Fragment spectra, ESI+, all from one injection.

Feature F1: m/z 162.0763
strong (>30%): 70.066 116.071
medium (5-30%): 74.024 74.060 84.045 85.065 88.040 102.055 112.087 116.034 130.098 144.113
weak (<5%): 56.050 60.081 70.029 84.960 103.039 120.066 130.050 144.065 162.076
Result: Ion C6H12NO4+, likely [M+H]+ of C6H11NO4; structure open. Likely class: Carboxylic acids and derivatives. tR 20 s.
Annotated peaks: m/z 162.076 C6H12NO4+ (precursor); m/z 120.066 C4H10NO3+ (C2H2O lost); m/z 116.071 C5H10NO2+ (CH2O2 lost); m/z 116.034 C4H6NO3+ (C2H6O lost); m/z 102.055 C4H8NO2+ (C2H4O2 lost); m/z 88.040 C3H6NO2+ (C3H6O2 lost); m/z 85.065 C5H9O+ (CH3NO3 lost); m/z 84.045 C4H6NO+ (C2H6O3 lost); m/z 74.060 C3H8NO+ (C3H4O3 lost); m/z 74.024 C2H4NO2+ (C4H8O2 lost); m/z 70.066 C4H8N+ (C2H4O4 lost)

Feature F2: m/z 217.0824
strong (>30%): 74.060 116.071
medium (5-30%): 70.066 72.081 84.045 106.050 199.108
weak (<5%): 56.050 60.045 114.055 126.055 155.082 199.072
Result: Composition C8H13N2O5+; not identified further. Likely class: Carboxylic acids and derivatives. tR 20 s.
Annotated peaks: m/z 116.071 C5H10NO2+ (C3H3NO3 lost); m/z 106.050 C3H8NO3+ (C5H5NO2 lost); m/z 84.045 C4H6NO+ (C4H7NO4 lost); m/z 74.060 C3H8NO+ (C5H5NO4 lost); m/z 72.081 C4H10N+ (C4H3NO5 lost); m/z 70.066 C4H8N+ (C4H5NO5 lost)

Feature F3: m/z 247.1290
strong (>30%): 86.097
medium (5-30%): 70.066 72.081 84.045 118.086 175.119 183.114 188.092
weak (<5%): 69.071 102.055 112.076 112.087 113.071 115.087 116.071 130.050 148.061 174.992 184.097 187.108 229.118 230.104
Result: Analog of gamma-Glutamyl-2-aminobutyric acid (CCC(NC(=O)CCC(N)C(=O)O)C(=O)O); mass difference +14.0157, +CH2. Likely C10H18N2O5, observed as [M+H]+. The formula is firmer than the structure. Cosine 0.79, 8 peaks. tR 21 s.
Annotated peaks: m/z 187.108 C8H15N2O3+ (C2H4O2 lost); m/z 130.050 C5H8NO3+ (C5H11NO2 lost); m/z 118.086 C5H12NO2+ (C5H7NO3 lost); m/z 116.071 C5H10NO2+ (C5H9NO3 lost); m/z 102.055 C4H8NO2+ (C6H11NO3 lost); m/z 86.097 C5H12N+ (C5H7NO5 lost); m/z 84.045 C4H6NO+ (C6H13NO4 lost); m/z 72.081 C4H10N+ (C6H9NO5 lost); m/z 69.071 C5H9+ (C5H10N2O5 lost)

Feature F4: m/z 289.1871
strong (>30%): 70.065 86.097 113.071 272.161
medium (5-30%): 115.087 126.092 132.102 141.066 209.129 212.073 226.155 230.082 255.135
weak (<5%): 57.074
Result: Ion C12H25N4O4+, likely [M+H]+ of C12H24N4O4; structure open. Likely class: Carboxylic acids and derivatives. tR 31 s.
Structure candidates for C12H24N4O4 [M+H]+, most likely first: 8% CCC(C)C(NC(=O)C(N)CCCNC(N)=O)C(=O)O (in silico); 5% CC(C)CC(NC(=O)C(N)CCCNC(N)=O)C(=O)O (in silico); 87% none of these
Annotated peaks: m/z 272.161 C12H22N3O4+ (NH3 lost); m/z 226.155 C11H20N3O2+ (CH5NO2 lost); m/z 209.129 C11H17N2O2+ (CH8N2O2 lost); m/z 141.066 C6H9N2O2+ (C6H16N2O2 lost); m/z 132.102 C6H14NO2+ (C6H11N3O2 lost); m/z 126.092 C7H12NO+ (C5H13N3O3 lost); m/z 115.087 C5H11N2O+ (C7H14N2O3 lost); m/z 113.071 C5H9N2O+ (C7H16N2O3 lost); m/z 86.097 C5H12N+; m/z 70.065 C4H8N+

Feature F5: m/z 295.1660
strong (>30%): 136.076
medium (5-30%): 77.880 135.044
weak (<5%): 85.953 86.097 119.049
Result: H-Tyr-Leu-OH, CC(C)CC(NC(=O)C(N)Cc1ccc(O)cc1)C(=O)O or a close isomer (C15H22N2O4, [M+H]+). Likely class: Carboxylic acids and derivatives. tR 116 s.
Structure candidates for C15H22N2O4 [M+H]+, most likely first: 39% H-Tyr-Leu-OH, CC(C)CC(NC(=O)C(N)Cc1ccc(O)cc1)C(=O)O; 9% H-Tyr-Ile-OH, CCC(C)C(NC(=O)C(N)Cc1ccc(O)cc1)C(=O)O; 52% none of these
Annotated peaks: m/z 136.076 C8H10NO+ (C7H13NO3 lost); m/z 135.044 C8H7O2+ (C7H16N2O2 lost); m/z 119.049 C8H7O+ (C7H16N2O3 lost); m/z 86.097 C5H12N+

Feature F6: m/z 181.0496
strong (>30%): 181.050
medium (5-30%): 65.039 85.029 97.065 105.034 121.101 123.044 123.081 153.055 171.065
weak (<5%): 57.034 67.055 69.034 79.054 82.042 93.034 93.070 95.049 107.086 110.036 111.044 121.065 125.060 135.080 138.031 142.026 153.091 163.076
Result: Composition C9H9O4+; not identified further. May be an in-source fragment. tR 196 s.
Annotated peaks: m/z 181.050 C9H9O4+ (precursor); m/z 153.055 C8H9O3+ (CO lost); m/z 142.026 C6H6O4+•; m/z 138.031 C7H6O3+•; m/z 125.060 C7H9O2+ (C2O2 lost); m/z 123.044 C7H7O2+ (C2H2O2 lost); m/z 111.044 C6H7O2+ (C3H2O2 lost); m/z 110.036 C6H6O2+•; m/z 105.034 C7H5O+ (C2H4O3 lost); m/z 97.065 C6H9O+ (C3O3 lost); m/z 95.049 C6H7O+ (C3H2O3 lost); m/z 93.070 C7H9+ (C2O4 lost); m/z 93.034 C6H5O+ (C3H4O3 lost); m/z 85.029 C4H5O2+ (C5H4O2 lost); m/z 79.054 C6H7+ (C3H2O4 lost); m/z 69.034 C4H5O+ (C5H4O3 lost); m/z 67.055 C5H7+ (C4H2O4 lost); m/z 65.039 C5H5+ (C4H4O4 lost); m/z 57.034 C3H5O+ (C6H4O3 lost)

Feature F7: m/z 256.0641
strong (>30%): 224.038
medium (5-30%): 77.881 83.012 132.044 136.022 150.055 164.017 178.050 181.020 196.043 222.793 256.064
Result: Ion C11H14NO4S+, likely [M+H]+ of C11H13NO4S; structure open. tR 197 s.
Annotated peaks: m/z 256.064 C11H14NO4S+ (precursor); m/z 224.038 C10H10NO3S+ (CH4O lost); m/z 196.043 C9H10NO2S+ (C2H4O2 lost); m/z 178.050 C9H8NO3+ (C2H6OS lost); m/z 164.017 C8H6NOS+ (C3H8O3 lost); m/z 150.055 C8H8NO2+ (C3H6O2S lost); m/z 136.022 C7H6NS+ (C4H8O4 lost); m/z 132.044 C8H6NO+ (C3H8O3S lost); m/z 83.012 C4H3O2+ (C7H11NO2S lost)

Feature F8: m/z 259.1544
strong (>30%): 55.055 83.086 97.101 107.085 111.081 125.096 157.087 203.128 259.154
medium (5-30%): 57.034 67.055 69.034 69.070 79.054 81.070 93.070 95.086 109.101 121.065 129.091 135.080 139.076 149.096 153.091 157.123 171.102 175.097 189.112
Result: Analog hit: Diethyl 2-methyl-3-oxosuccinate | CCOC(=O)C(=O)C(C)C(=O)OCC | [M+H]+ | delta +56.0626 | +C4H8. Formula C13H22O5, [M+H]+. Treat the relationship as a lead only. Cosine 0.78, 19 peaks. tR 204 s.
Annotated peaks: m/z 259.154 C13H23O5+ (precursor); m/z 203.128 C10H19O4+ (C3H4O lost); m/z 175.097 C8H15O4+ (C5H8O lost); m/z 157.123 C9H17O2+ (C4H6O3 lost); m/z 157.087 C8H13O3+ (C5H10O2 lost); m/z 153.091 C9H13O2+ (C4H10O3 lost); m/z 135.080 C9H11O+ (C4H12O4 lost); m/z 125.096 C8H13O+ (C5H10O4 lost); m/z 107.085 C8H11+ (C5H12O5 lost); m/z 97.101 C7H13+ (C6H10O5 lost); m/z 93.070 C7H9+ (C6H14O5 lost); m/z 83.086 C6H11+ (C7H12O5 lost); m/z 81.070 C6H9+ (C7H14O5 lost); m/z 79.054 C6H7+ (C7H16O5 lost); m/z 69.070 C5H9+ (C8H14O5 lost); m/z 69.034 C4H5O+ (C9H18O4 lost); m/z 67.055 C5H7+ (C8H16O5 lost); m/z 57.034 C3H5O+; m/z 55.055 C4H7+

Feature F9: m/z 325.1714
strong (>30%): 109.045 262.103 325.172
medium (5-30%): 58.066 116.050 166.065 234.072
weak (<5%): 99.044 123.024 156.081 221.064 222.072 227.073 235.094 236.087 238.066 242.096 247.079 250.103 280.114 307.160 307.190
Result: Citalopram, C20H21FN2O, [M+H]+, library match (level 2). SMILES CN(C)CCCC1(c2ccc(F)cc2)OCc2cc(C#N)ccc21. Belongs to Benzenoids > Benzene and substituted derivatives. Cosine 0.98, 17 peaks. tR 210 s.
Annotated peaks: m/z 325.172 C20H22FN2O+ (precursor); m/z 280.114 C18H15FNO+ (C2H7N lost); m/z 262.103 C18H13FN+ (C2H9NO lost); m/z 250.103 C17H13FN+ (C3H9NO lost); m/z 238.066 C15H9FNO+ from *C1(c2ccc(F)cc2)OCc2cc(C#N)ccc21; m/z 236.087 C16H11FN+ (C4H11NO lost); m/z 166.065 C12H8N+ (C8H14FNO lost); m/z 116.050 C8H6N+; m/z 109.045 C7H6F+ fluorobenzyl; m/z 58.066 C3H8N+ dimethyliminium

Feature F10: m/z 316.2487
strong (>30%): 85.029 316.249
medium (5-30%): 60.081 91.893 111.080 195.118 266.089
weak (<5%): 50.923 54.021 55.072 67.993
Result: Composition C17H34NO4+; not identified further. Likely class: Fatty Acyls. tR 245 s.
Annotated peaks: m/z 316.249 C17H34NO4+ (precursor); m/z 111.080 C7H11O+; m/z 85.029 C4H5O2+; m/z 60.081 C3H10N+

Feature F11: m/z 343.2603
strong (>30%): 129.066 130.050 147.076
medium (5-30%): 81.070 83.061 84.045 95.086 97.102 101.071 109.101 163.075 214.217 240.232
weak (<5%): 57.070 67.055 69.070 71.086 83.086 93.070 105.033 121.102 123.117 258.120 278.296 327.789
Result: Ion C18H35N2O4+, likely [M+H]+ of C18H34N2O4; structure open. Likely class: Carboxylic acids and derivatives. tR 280 s.
Annotated peaks: m/z 240.232 C15H30NO+ (C3H5NO3 lost); m/z 214.217 C13H28NO+ (C5H7NO3 lost); m/z 163.075 C10H11O2+ (C8H24N2O2 lost); m/z 147.076 C5H11N2O3+ (C13H24O lost); m/z 130.050 C5H8NO3+; m/z 129.066 C5H9N2O2+; m/z 109.101 C8H13+; m/z 101.071 C4H9N2O+; m/z 97.102 C7H13+; m/z 95.086 C7H11+; m/z 84.045 C4H6NO+; m/z 83.061 C4H7N2+; m/z 81.070 C6H9+; m/z 71.086 C5H11+

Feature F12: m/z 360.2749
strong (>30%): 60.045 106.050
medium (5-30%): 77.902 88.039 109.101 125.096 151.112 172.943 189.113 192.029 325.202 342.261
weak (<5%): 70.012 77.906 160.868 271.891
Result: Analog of Ser-C13:0 (CCCCCCCCCCCCC(=O)NC(CO)C(=O)O); mass difference +58.0419, +C3H6O. That gives C19H37NO5 ([M+H]+). Treat the relationship as a lead only. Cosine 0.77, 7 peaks. tR 294 s.
Annotated peaks: m/z 151.112 C10H15O+; m/z 125.096 C8H13O+; m/z 109.101 C8H13+; m/z 106.050 C3H8NO3+; m/z 88.039 C3H6NO2+; m/z 60.045 C2H6NO+

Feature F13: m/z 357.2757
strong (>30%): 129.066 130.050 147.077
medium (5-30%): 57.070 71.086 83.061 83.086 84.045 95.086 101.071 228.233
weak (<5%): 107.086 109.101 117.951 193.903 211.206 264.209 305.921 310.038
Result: Gln-C14:0, C19H36N2O4, [M+H]+, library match (level 2). SMILES CCCCCCCCCCCCCC(=O)NC(CCC(N)=O)C(=O)O Branching and double-bond position are not determined by this spectrum. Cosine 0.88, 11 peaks. tR 302 s.
Annotated peaks: m/z 228.233 C14H30NO+ (C5H7NO3 lost); m/z 211.206 C14H27O+ (C5H10N2O3 lost); m/z 147.077 C5H11N2O3+; m/z 130.050 C5H8NO3+; m/z 129.066 C5H9N2O2+; m/z 109.101 C8H13+; m/z 107.086 C8H11+; m/z 101.071 C4H9N2O+; m/z 95.086 C7H11+; m/z 84.045 C4H6NO+; m/z 83.086 C6H11+; m/z 83.061 C4H7N2+

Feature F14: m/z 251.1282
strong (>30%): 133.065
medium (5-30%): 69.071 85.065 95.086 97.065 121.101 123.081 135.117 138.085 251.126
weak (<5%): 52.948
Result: Composition C14H19O4+; not identified further. tR 320 s.
Annotated peaks: m/z 251.126 C14H19O4+ (precursor); m/z 135.117 C10H15+ (C4H4O4 lost); m/z 133.065 C9H9O+ (C5H10O3 lost); m/z 123.081 C8H11O+ (C6H8O3 lost); m/z 121.101 C9H13+ (C5H6O4 lost); m/z 97.065 C6H9O+ (C8H10O3 lost); m/z 95.086 C7H11+ (C7H8O4 lost); m/z 85.065 C5H9O+ (C9H10O3 lost); m/z 69.071 C5H9+ (C9H10O4 lost)

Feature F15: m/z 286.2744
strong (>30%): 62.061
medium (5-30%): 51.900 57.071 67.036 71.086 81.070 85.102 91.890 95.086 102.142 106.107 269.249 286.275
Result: C17H35NO2, seen as [M+H]+. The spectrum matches Pentadecanoyl Ethanolamide, CCCCCCCCCCCCCCC(=O)NCCO (MSI level 2). Branching and double-bond position are not determined by this spectrum. (Organic nitrogen compounds > Organonitrogen compounds). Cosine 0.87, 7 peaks. tR 345 s.
Annotated peaks: m/z 286.275 C17H36NO2+ (precursor); m/z 269.249 C17H33O2+ (NH3 lost); m/z 95.086 C7H11+ (C10H25NO2 lost); m/z 85.102 C6H13+; m/z 81.070 C6H9+; m/z 71.086 C5H11+; m/z 62.061 C2H8NO+; m/z 57.071 C4H9+

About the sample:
Source: Homo sapiens
Instrument: Q Exactive
Material: skin swab
Data set: Pharm vs Control Skin study
